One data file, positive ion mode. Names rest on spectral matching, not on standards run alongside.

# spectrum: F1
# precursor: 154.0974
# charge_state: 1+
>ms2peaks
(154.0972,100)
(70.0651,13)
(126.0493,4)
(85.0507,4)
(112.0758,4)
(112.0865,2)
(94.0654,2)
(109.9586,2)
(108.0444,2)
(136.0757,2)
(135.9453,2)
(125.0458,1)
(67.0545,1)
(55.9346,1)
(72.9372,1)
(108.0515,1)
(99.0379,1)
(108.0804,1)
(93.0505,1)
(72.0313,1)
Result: Ion formula C7H12N3O+; adduct and structure open. (p = 0.98). Elutes at 3.1 min.
Fragment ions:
- 67.0545 C5H7+ (loss of C2H5N3O)
- 70.0651 C4H8N+ (loss of C3H4N2O)
- 94.0654 C6H8N+ (loss of CH4N2O)
- 108.0444 C6H6NO+ (loss of CH6N2)
- 112.0758 C6H10NO+ (loss of CH2N2)
- 112.0865 C5H10N3+ (loss of C2H2O)
- 154.0972 precursor
Candidates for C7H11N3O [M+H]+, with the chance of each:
- N-Acetylhistamine, CC(=O)NCCc1c[nH]cn1, p=0.09
- N=C1NC(=O)CC2CCCN12, p=0.09
- none of these, p=0.82

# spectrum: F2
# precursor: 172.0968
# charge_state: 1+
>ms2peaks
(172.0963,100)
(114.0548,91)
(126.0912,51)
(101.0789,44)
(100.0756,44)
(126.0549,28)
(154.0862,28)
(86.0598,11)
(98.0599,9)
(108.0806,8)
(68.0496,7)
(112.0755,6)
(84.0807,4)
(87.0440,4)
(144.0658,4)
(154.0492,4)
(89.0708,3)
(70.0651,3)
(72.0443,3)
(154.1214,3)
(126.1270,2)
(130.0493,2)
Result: Ion formula C8H14NO3+; adduct and structure open. (p = 1.00). Elutes at 2.7 min.
Fragment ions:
- 68.0496 C4H6N+
- 84.0807 C5H10N+ (loss of C3H4O3)
- 86.0598 C4H8NO+ (loss of C4H6O2)
- 87.0440 C4H7O2+ (loss of C4H7NO)
- 98.0599 C5H8NO+ (loss of C3H6O2)
- 100.0756 C5H10NO+ (loss of C3H4O2)
- 108.0806 C7H10N+ (loss of CH2O2 + H2O)
- 112.0755 C6H10NO+ (loss of C2H4O2)
- 114.0548 C5H8NO2+ (loss of C3H6O)
- 126.0549 C6H8NO2+ (loss of C2H6O)
- 126.0912 C7H12NO+ (loss of CH2O2)
- 144.0658 C6H10NO3+ (loss of C2H4)
- 154.0862 C8H12NO2+ (loss of H2O)
- 172.0963 precursor

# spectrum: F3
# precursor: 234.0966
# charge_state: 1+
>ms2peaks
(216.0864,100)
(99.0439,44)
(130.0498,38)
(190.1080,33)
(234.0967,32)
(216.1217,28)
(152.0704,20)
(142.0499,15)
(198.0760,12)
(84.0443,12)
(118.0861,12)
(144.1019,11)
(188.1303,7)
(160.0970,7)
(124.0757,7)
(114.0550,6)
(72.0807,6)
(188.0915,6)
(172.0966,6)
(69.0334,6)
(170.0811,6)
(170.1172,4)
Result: Ion C9H16NO6+, likely [M+H]+ of C9H15NO6; structure open. (p = 0.96). Elutes at 2.7 min.
Fragment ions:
- 69.0334 C4H5O+
- 72.0807 C4H10N+
- 84.0443 C4H6NO+
- 99.0439 C5H7O2+
- 114.0550 C5H8NO2+
- 118.0861 C5H12NO2+
- 124.0757 C7H10NO+
- 130.0498 C5H8NO3+
- 142.0499 C6H8NO3+ (loss of C3H8O3)
- 144.1019 C7H14NO2+ (loss of C2H2O4)
- 152.0704 C8H10NO2+ (loss of CH6O4)
- 160.0970 C7H14NO3+ (loss of C2H2O3)
- 170.0811 C8H12NO3+ (loss of CH2O2 + H2O)
- 172.0966 C8H14NO3+ (loss of CH2O3)
- 188.0915 C8H14NO4+ (loss of CH2O2)
- 190.1080 C8H16NO4+ (loss of CO2)
- 198.0760 C9H12NO4+ (loss of 2 H2O)
- 216.0864 C9H14NO5+ (loss of H2O)
- 234.0967 precursor

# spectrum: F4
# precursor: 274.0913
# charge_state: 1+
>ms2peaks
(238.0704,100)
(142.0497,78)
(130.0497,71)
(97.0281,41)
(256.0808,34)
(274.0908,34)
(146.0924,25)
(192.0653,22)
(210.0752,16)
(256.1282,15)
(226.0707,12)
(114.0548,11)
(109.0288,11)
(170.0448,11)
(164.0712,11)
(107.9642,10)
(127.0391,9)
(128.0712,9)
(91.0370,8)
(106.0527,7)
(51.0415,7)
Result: Ion formula C11H16NO7+; adduct and structure open. Likely class: Carboxylic acids and derivatives. (p = 0.99). Elutes at 3.1 min.
Fragment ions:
- 97.0281 C5H5O2+
- 109.0288 C6H5O2+
- 114.0548 C5H8NO2+
- 127.0391 C6H7O3+
- 128.0712 C6H10NO2+
- 130.0497 C5H8NO3+
- 142.0497 C6H8NO3+
- 164.0712 C9H10NO2+
- 170.0448 C7H8NO4+
- 192.0653 C10H10NO3+ (loss of CH6O4)
- 210.0752 C10H12NO4+ (loss of CH2O2 + H2O)
- 226.0707 C10H12NO5+ (loss of CH4O2)
- 238.0704 C11H12NO5+ (loss of 2 H2O)
- 256.0808 C11H14NO6+ (loss of H2O)
- 274.0908 precursor
Candidates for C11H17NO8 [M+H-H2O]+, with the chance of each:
- N-Fructosyl pyroglutamate, O=C(O)C1CCC(=O)N1CC1(O)OC(CO)C(O)C1O, p=0.12
- O=C(O)C1CCC(=O)N1CC1(O)OCC(O)C(O)C1O, p=0.07
- O=C(CN1C(=O)CCC1C(=O)O)C(O)C(O)C(O)CO, p=0.04
- none of these, p=0.77

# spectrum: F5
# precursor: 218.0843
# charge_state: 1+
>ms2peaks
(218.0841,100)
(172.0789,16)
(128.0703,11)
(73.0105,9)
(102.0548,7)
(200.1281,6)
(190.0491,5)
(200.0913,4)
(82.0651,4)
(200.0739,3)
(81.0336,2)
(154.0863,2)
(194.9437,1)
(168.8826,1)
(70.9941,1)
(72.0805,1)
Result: Ion C9H16NO3S+, likely [M+H]+ of C9H15NO3S; structure open. Likely class: Carboxylic acids and derivatives. (p = 0.84). Elutes at 3.1 min.
Fragment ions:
- 70.9941 C3H3S+
- 72.0805 C4H10N+
- 73.0105 C3H5S+
- 81.0336 C5H5O+
- 82.0651 C5H8N+
- 102.0548 C4H8NO2+
- 128.0703 C6H10NO2+ (loss of C3H6OS)
- 154.0863 C8H12NO2+ (loss of CH4OS)
- 172.0789 C8H14NOS+ (loss of CH2O2)
- 200.0739 C9H14NO2S+ (loss of H2O)
- 218.0841 precursor

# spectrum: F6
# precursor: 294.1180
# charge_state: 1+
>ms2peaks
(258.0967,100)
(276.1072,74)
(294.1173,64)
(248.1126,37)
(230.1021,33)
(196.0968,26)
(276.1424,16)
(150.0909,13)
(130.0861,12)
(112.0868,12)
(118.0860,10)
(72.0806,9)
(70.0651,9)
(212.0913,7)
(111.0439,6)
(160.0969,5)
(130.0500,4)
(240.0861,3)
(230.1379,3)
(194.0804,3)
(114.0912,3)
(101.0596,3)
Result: Ion C11H20NO8+, likely [M+H]+ of C11H19NO8; structure open. Likely class: Carboxylic acids and derivatives. (p = 0.96). Elutes at 2.7 min.
Fragment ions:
- 70.0651 C4H8N+
- 72.0806 C4H10N+
- 111.0439 C6H7O2+
- 118.0860 C5H12NO2+
- 130.0861 C6H12NO2+
- 150.0909 C9H12NO+
- 160.0969 C7H14NO3+
- 196.0968 C10H14NO3+ (loss of CH6O5)
- 212.0913 C10H14NO4+ (loss of CH6O4)
- 230.1021 C10H16NO5+ (loss of CH2O2 + H2O)
- 248.1126 C10H18NO6+ (loss of CH2O2)
- 258.0967 C11H16NO6+ (loss of 2 H2O)
- 276.1072 C11H18NO7+ (loss of H2O)
- 294.1173 precursor
Candidates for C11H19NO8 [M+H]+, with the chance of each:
- CC(C)C(NC(=O)C1OC(O)C(O)C(O)C1O)C(=O)O (in silico), p=0.13
- none of these, p=0.87

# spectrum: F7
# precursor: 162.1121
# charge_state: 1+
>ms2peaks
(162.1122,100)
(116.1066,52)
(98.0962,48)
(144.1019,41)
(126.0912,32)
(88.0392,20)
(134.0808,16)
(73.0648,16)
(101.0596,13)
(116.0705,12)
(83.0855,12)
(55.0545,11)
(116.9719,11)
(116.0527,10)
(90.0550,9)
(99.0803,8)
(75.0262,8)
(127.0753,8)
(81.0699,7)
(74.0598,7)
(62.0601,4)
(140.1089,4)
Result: Ion formula C7H16NO3+; adduct and structure open. Likely class: Carboxylic acids and derivatives. (p = 1.00). Elutes at 2.7 min.
Fragment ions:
- 55.0545 C4H7+
- 62.0601 C2H8NO+
- 73.0648 C4H9O+ (loss of C3H7NO2)
- 74.0598 C3H8NO+ (loss of C4H8O2)
- 81.0699 C6H9+ (loss of CH7NO3)
- 83.0855 C6H11+ (loss of CH5NO3)
- 88.0392 C3H6NO2+ (loss of C4H10O)
- 90.0550 C3H8NO2+ (loss of C4H8O)
- 98.0962 C6H12N+ (loss of CH2O2 + H2O)
- 99.0803 C6H11O+ (loss of CH5NO2)
- 101.0596 C5H9O2+ (loss of C2H7NO)
- 116.0705 C5H10NO2+ (loss of C2H6O)
- 116.1066 C6H14NO+ (loss of CH2O2)
- 126.0912 C7H12NO+ (loss of 2 H2O)
- 127.0753 C7H11O2+ (loss of H2O + NH3)
- 134.0808 C5H12NO3+ (loss of C2H4)
- 144.1019 C7H14NO2+ (loss of H2O)
- 162.1122 precursor

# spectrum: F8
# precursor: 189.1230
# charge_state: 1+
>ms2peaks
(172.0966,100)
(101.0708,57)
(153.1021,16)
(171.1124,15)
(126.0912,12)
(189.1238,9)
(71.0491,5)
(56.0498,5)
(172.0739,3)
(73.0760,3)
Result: Ion C8H17N2O3+, likely [M+H]+ of C8H16N2O3; structure open. Likely class: Carboxylic acids and derivatives. (p = 0.97). Elutes at 3.2 min.
Fragment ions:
- 56.0498 C3H6N+
- 71.0491 C4H7O+
- 101.0708 C4H9N2O+ (loss of C4H8O2)
- 126.0912 C7H12NO+ (loss of CH5NO2)
- 153.1021 C8H13N2O+ (loss of 2 H2O)
- 171.1124 C8H15N2O2+ (loss of H2O)
- 172.0966 C8H14NO3+ (loss of NH3)
- 189.1238 precursor
Candidates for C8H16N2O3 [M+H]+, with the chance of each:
- 4-amino-2-(butanoylamino)butanoic acid, CCCC(=O)NC(CCN)C(=O)O (in silico), p=0.17
- none of these, p=0.83

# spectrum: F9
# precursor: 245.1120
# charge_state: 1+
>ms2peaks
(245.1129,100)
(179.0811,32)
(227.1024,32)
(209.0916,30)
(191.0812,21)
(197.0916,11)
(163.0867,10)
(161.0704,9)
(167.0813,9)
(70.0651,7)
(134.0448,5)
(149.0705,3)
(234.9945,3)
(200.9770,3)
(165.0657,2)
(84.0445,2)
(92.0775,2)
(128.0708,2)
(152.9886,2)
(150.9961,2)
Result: Ion C10H17N2O5+, likely [M+H]+ of C10H16N2O5; structure open. (p = 0.97). Elutes at 3.0 min.
Fragment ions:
- 70.0651 C4H8N+
- 84.0445 C4H6NO+
- 128.0708 C6H10NO2+
- 134.0448 C4H8NO4+
- 149.0705 C8H9N2O+ (loss of C2H8O4)
- 161.0704 C9H9N2O+ (loss of CH8O4)
- 163.0867 C9H11N2O+ (loss of CH6O4)
- 165.0657 C8H9N2O2+ (loss of C2H8O3)
- 167.0813 C8H11N2O2+ (loss of C2H6O3)
- 179.0811 C9H11N2O2+ (loss of CH6O3)
- 191.0812 C10H11N2O2+ (loss of 3 H2O)
- 197.0916 C9H13N2O3+ (loss of CH4O2)
- 209.0916 C10H13N2O3+ (loss of 2 H2O)
- 227.1024 C10H15N2O4+ (loss of H2O)
- 245.1129 precursor
Candidates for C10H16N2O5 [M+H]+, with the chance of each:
- OCC(O)Cc1cnc(C(O)C(O)CO)cn1, p=0.06
- 1-[6-(3,3-dihydroxypropyl)pyrazin-2-yl]propane-1,2,3-triol, OCC(O)C(O)c1cncc(CCC(O)O)n1, p=0.05
- none of these, p=0.89

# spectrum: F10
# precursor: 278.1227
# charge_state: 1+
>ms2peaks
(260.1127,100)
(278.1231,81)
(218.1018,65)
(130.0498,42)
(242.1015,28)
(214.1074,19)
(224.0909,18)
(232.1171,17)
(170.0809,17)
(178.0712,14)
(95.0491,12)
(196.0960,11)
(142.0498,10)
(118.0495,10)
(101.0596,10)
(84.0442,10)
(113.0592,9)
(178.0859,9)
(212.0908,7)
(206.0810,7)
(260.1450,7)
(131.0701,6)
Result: Ion C11H20NO7+, likely [M+H]+ of C11H19NO7; structure open. Likely class: Carboxylic acids and derivatives. (p = 0.96). Elutes at 2.8 min.
Fragment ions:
- 84.0442 C4H6NO+
- 95.0491 C6H7O+
- 101.0596 C5H9O2+
- 113.0592 C6H9O2+
- 118.0495 C4H8NO3+
- 130.0498 C5H8NO3+
- 131.0701 C6H11O3+
- 142.0498 C6H8NO3+
- 170.0809 C8H12NO3+
- 178.0712 C6H12NO5+
- 178.0859 C10H12NO2+
- 196.0960 C10H14NO3+ (loss of CH6O4)
- 206.0810 C11H12NO3+ (loss of H8O4)
- 212.0908 C10H14NO4+ (loss of CH6O3)
- 214.1074 C10H16NO4+ (loss of CH2O2 + H2O)
- 218.1018 C9H16NO5+ (loss of C2H4O2)
- 224.0909 C11H14NO4+ (loss of 3 H2O)
- 232.1171 C10H18NO5+ (loss of CH2O2)
- 242.1015 C11H16NO5+ (loss of 2 H2O)
- 260.1127 C11H18NO6+ (loss of H2O)
- 278.1231 precursor

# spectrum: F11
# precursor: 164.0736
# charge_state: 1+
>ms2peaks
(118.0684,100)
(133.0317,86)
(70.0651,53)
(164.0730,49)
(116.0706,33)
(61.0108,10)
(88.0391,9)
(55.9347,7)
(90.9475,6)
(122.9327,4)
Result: Ion formula C6H14NO2S+; adduct and structure open. Likely class: Carboxylic acids and derivatives. (p = 1.00). Elutes at 3.3 min.
Fragment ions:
- 61.0108 C2H5S+
- 70.0651 C4H8N+ (loss of C2H6O2S)
- 88.0391 C3H6NO2+ (loss of C3H8S)
- 116.0706 C5H10NO2+ (loss of CH4S)
- 118.0684 C5H12NS+ (loss of CH2O2)
- 133.0317 C5H9O2S+ (loss of CH5N)
- 164.0730 precursor

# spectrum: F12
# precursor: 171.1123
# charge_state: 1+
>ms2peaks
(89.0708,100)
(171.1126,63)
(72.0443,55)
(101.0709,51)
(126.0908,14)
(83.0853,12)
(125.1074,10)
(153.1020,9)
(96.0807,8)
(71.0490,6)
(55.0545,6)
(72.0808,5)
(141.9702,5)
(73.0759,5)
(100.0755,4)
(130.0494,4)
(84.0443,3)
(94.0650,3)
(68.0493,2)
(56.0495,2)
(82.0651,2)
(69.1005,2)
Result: Ion formula C8H15N2O2+; adduct and structure open. (p = 1.00). Elutes at 3.2 min.
Fragment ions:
- 55.0545 C4H7+
- 71.0490 C4H7O+
- 72.0443 C3H6NO+ (loss of C5H9NO)
- 72.0808 C4H10N+ (loss of C4H5NO2)
- 73.0759 C3H9N2+ (loss of C5H6O2)
- 83.0853 C6H11+ (loss of C2H4N2O2)
- 89.0708 C3H9N2O+ (loss of C5H6O)
- 96.0807 C6H10N+ (loss of C2H5NO2)
- 100.0755 C5H10NO+ (loss of C3H5NO)
- 101.0709 C4H9N2O+ (loss of C4H6O)
- 125.1074 C7H13N2+ (loss of CH2O2)
- 126.0908 C7H12NO+ (loss of CH3NO)
- 153.1020 C8H13N2O+ (loss of H2O)
- 171.1126 precursor

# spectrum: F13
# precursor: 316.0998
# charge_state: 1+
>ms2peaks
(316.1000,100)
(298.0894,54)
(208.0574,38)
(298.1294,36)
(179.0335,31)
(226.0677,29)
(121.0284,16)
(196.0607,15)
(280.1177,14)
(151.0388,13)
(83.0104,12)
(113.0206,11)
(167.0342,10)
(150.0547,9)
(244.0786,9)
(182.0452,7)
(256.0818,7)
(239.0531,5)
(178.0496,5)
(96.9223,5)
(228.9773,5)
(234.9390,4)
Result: Ion C11H19NNaO8+, likely [M+Na]+ of C11H19NO8; structure open. (p = 0.97). Elutes at 3.3 min.
Fragment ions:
- 83.0104 C2H4NaO2+
- 113.0206 C3H6NaO3+
- 121.0284 C7H5O2+
- 150.0547 C8H8NO2+
- 151.0388 C8H7O3+
- 167.0342 C8H7O4+
- 178.0496 C9H8NO3+
- 179.0335 C9H7O4+
- 182.0452 C8H8NO4+
- 196.0607 C9H10NO4+
- 208.0574 C8H11NNaO4+
- 226.0677 C8H13NNaO5+ (loss of C3H6O3)
- 239.0531 C9H12NaO6+ (loss of C2H7NO2)
- 244.0786 C8H15NNaO6+ (loss of C3H4O2)
- 256.0818 C11H14NO6+ (loss of H5NaO2)
- 298.0894 C11H17NNaO7+ (loss of H2O)
- 316.1000 precursor
Candidates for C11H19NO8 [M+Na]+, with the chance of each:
- N-Acetylmuramic Acid, CC(=O)NC1C(O)OC(CO)C(O)C1OC(C)C(=O)O, p=0.28
- none of these, p=0.72

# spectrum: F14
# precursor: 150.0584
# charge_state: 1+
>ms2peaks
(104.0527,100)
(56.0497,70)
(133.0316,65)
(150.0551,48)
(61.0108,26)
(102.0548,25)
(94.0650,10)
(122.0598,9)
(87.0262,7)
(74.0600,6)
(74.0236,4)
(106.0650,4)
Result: Methionine, C5H11NO2S, [M+H]+, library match (level 2). SMILES CSCCC(N)C(=O)O Regioisomers cannot be ruled out by MS2. Belongs to Organic acids and derivatives / Carboxylic acids and derivatives. Elutes at 2.7 min.
Fragment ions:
- 56.0497 C3H6N+ (loss of C2H6O2S)
- 61.0108 C2H5S+ (loss of C3H7NO2)
- 74.0236 C2H4NO2+ (loss of C3H8S)
- 74.0600 C3H8NO+ (loss of C2H4OS)
- 87.0262 C4H7S+ (loss of CH5NO2)
- 102.0548 C4H8NO2+ (loss of CH4S)
- 104.0527 C4H10NS+ (loss of CH2O2)
- 133.0316 C5H9O2S+ (loss of NH3)

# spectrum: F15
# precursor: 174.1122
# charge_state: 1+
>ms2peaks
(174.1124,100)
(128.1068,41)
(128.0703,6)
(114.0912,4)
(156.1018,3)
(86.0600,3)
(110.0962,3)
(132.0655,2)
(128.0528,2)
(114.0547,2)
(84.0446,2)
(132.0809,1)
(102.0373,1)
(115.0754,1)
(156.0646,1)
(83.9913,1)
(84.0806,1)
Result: Ion C8H16NO3+, likely [M+H]+ of C8H15NO3; structure open. (p = 0.71). Elutes at 3.0 min.
Fragment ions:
- 86.0600 C4H8NO+ (loss of C4H8O2)
- 110.0962 C7H12N+ (loss of CH2O2 + H2O)
- 114.0547 C5H8NO2+ (loss of C3H8O)
- 114.0912 C6H12NO+ (loss of C2H4O2)
- 128.0703 C6H10NO2+ (loss of C2H6O)
- 128.1068 C7H14NO+ (loss of CH2O2)
- 132.0655 C5H10NO3+ (loss of C3H6)
- 156.1018 C8H14NO2+ (loss of H2O)
- 174.1124 precursor
Candidates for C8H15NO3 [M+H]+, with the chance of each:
- 3-methyl-2-(2-oxopropylamino)butanoic acid, CC(=O)CNC(C(=O)O)C(C)C, p=0.14
- N-acetyl-l-leucine, CC(=O)NC(CC(C)C)C(=O)O, p=0.05
- none of these, p=0.81

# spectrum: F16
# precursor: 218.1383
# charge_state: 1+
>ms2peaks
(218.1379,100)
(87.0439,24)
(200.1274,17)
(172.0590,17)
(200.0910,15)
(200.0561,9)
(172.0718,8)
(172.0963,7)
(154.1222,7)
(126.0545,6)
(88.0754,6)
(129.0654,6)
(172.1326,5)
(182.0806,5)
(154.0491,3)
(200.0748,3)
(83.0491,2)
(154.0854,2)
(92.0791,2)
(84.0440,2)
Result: Ion formula C10H20NO4+; adduct and structure open. (p = 0.98). Elutes at 2.8 min.
Fragment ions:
- 83.0491 C5H7O+
- 84.0440 C4H6NO+
- 87.0439 C4H7O2+
- 88.0754 C4H10NO+
- 154.0854 C8H12NO2+ (loss of C2H8O2)
- 154.1222 C9H16NO+ (loss of CH2O2 + H2O)
- 172.0963 C8H14NO3+ (loss of C2H6O)
- 172.1326 C9H18NO2+ (loss of CH2O2)
- 200.1274 C10H18NO3+ (loss of H2O)
- 218.1379 precursor

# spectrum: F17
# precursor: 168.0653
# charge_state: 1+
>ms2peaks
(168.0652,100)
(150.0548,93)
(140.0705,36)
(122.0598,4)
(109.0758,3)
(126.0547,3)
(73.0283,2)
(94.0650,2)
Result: Ion formula C8H10NO3+; adduct and structure open. (p = 1.00). Elutes at 2.7 min.
Fragment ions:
- 122.0598 C7H8NO+ (loss of CH2O2)
- 140.0705 C7H10NO2+ (loss of CO)
- 150.0548 C8H8NO2+ (loss of H2O)
- 168.0652 precursor

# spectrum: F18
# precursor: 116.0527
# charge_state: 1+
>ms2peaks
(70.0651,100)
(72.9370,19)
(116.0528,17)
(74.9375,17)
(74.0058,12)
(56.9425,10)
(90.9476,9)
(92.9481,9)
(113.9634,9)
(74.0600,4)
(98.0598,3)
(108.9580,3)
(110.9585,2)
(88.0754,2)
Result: Ion formula C5H10NS+; adduct and structure open. May be an in-source fragment. (p = 0.96). Elutes at 3.4 min.
Fragment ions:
- 70.0651 C4H8N+ (loss of CH2S)
- 74.0058 C2H4NS+ (loss of C3H6)
- 116.0528 precursor

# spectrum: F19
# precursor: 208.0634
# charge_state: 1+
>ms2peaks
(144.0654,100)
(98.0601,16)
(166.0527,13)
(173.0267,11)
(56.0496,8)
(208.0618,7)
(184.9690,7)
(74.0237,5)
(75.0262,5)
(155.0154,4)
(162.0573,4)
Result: Ion C7H14NO4S+, likely [M+H]+ of C7H13NO4S; structure open. Likely class: Carboxylic acids and derivatives. (p = 0.97). Elutes at 2.9 min.
Fragment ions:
- 56.0496 C3H6N+
- 74.0237 C2H4NO2+
- 75.0262 C3H7S+
- 98.0601 C5H8NO+
- 144.0654 C6H10NO3+ (loss of CH4OS)
- 155.0154 C7H7O2S+ (loss of 2 H2O + NH3)
- 162.0573 C6H12NO2S+ (loss of CH2O2)
- 166.0527 C5H12NO3S+ (loss of C2H2O)
- 173.0267 C7H9O3S+ (loss of H2O + NH3)
- 208.0618 precursor
Candidates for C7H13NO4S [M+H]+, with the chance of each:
- N-Acetylmethionine sulfoxide, CC(=O)NC(CCS(C)=O)C(=O)O, p=0.23
- none of these, p=0.77

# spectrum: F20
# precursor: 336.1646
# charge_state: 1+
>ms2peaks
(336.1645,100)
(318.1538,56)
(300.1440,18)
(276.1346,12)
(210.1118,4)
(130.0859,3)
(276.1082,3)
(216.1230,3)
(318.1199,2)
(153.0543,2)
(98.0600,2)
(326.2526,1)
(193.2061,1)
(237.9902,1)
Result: Ion C14H26NO8+, likely [M+H]+ of C14H25NO8; structure open. (p = 0.80). Elutes at 2.7 min.
Fragment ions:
- 130.0859 C6H12NO2+
- 210.1118 C11H16NO3+
- 216.1230 C10H18NO4+
- 276.1082 C11H18NO7+ (loss of C3H8O)
- 300.1440 C14H22NO6+ (loss of 2 H2O)
- 318.1538 C14H24NO7+ (loss of H2O)
- 336.1645 precursor

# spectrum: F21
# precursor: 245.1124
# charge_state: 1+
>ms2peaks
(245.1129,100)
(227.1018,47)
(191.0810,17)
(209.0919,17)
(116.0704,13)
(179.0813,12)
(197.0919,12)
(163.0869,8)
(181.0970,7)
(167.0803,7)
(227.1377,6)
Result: Ion formula C10H17N2O5+; adduct and structure open. (p = 0.99). Elutes at 3.6 min.
Fragment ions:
- 116.0704 C5H10NO2+
- 163.0869 C9H11N2O+ (loss of CH6O4)
- 167.0803 C8H11N2O2+ (loss of C2H6O3)
- 179.0813 C9H11N2O2+ (loss of CH6O3)
- 181.0970 C9H13N2O2+ (loss of CH2O2 + H2O)
- 191.0810 C10H11N2O2+ (loss of 3 H2O)
- 197.0919 C9H13N2O3+ (loss of CH4O2)
- 209.0919 C10H13N2O3+ (loss of 2 H2O)
- 227.1018 C10H15N2O4+ (loss of H2O)
- 245.1129 precursor
Candidates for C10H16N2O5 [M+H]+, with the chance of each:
- Glu-Pro, NC(CCC(=O)O)C(=O)N1CCCC1C(=O)O, p=0.24
- none of these, p=0.76

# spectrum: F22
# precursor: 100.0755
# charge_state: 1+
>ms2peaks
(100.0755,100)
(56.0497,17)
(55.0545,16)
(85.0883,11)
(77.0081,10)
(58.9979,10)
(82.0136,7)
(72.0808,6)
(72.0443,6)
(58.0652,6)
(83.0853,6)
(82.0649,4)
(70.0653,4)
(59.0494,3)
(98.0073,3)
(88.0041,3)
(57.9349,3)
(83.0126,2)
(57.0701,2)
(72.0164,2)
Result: Ion formula C5H10NO+; adduct and structure open. (p = 1.00). Elutes at 2.9 min.
Fragment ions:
- 55.0545 C4H7+ (loss of CH3NO)
- 56.0497 C3H6N+ (loss of C2H4O)
- 57.0701 C4H9+ (loss of HNCO)
- 58.0652 C3H8N+ (loss of C2H2O)
- 59.0494 C3H7O+ (loss of C2H3N)
- 70.0653 C4H8N+ (loss of CH2O)
- 72.0443 C3H6NO+ (loss of C2H4)
- 72.0808 C4H10N+ (loss of CO)
- 82.0649 C5H8N+ (loss of H2O)
- 100.0755 precursor
Candidates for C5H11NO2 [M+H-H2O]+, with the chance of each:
- VALINE, CC(C)C(N)C(=O)O, p=0.06
- 5-aminopentanoate, NCCCCC(=O)O, p=0.06
- none of these, p=0.88

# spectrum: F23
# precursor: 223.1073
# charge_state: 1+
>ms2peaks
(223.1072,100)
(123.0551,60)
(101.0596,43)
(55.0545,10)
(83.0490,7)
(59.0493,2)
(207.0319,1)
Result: Ion C11H15N2O3+, likely [M]+ of C11H15N2O3; structure open. (p = 0.90). Elutes at 2.8 min.
Fragment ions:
- 55.0545 C4H7+
- 83.0490 C5H7O+
- 101.0596 C5H9O2+
- 123.0551 C6H7N2O+
- 223.1072 precursor
Candidates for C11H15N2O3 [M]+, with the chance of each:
- 5-(3-carbamoylpyridin-1-ium-1-yl)pentanoic acid, NC(=O)c1ccc[n+](CCCCC(=O)O)c1, p=0.53
- 5-(4-carbamoylpyridin-1-ium-1-yl)pentanoic acid, NC(=O)c1cc[n+](CCCCC(=O)O)cc1, p=0.09
- none of these, p=0.38

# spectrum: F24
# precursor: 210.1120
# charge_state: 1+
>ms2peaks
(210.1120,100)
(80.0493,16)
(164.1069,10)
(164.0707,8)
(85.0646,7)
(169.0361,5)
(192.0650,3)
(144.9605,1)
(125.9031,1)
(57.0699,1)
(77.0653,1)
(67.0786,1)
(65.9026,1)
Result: Ion C11H16NO3+, likely [M]+ of C11H16NO3; structure open. (p = 0.81). Elutes at 2.7 min.
Fragment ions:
- 57.0699 C4H9+
- 80.0493 C5H6N+
- 85.0646 C5H9O+
- 164.0707 C9H10NO2+ (loss of C2H6O)
- 164.1069 C10H14NO+ (loss of CH2O2)
- 210.1120 precursor
Candidates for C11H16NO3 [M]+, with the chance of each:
- O=C(O)C(O)CCCC[n+]1ccccc1 (in silico), p=0.15
- none of these, p=0.85

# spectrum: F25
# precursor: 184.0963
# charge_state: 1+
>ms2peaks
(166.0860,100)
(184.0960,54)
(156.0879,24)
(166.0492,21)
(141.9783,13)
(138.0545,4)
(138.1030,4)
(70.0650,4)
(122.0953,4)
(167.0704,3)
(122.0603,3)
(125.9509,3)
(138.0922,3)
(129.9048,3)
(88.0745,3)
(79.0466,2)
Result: Ion formula C9H14NO3+; adduct and structure open. May be an in-source fragment. (p = 1.00). Elutes at 2.9 min.
Fragment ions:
- 166.0860 C9H12NO2+ (loss of H2O)
- 184.0960 precursor

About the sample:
Source: Homo sapiens
Preparation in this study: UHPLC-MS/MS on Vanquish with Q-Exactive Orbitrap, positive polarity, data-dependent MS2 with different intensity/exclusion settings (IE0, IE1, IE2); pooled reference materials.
Treatment: vegan diet
Extract: lyophilized
Method: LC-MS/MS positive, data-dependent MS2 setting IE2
Material: stool
Data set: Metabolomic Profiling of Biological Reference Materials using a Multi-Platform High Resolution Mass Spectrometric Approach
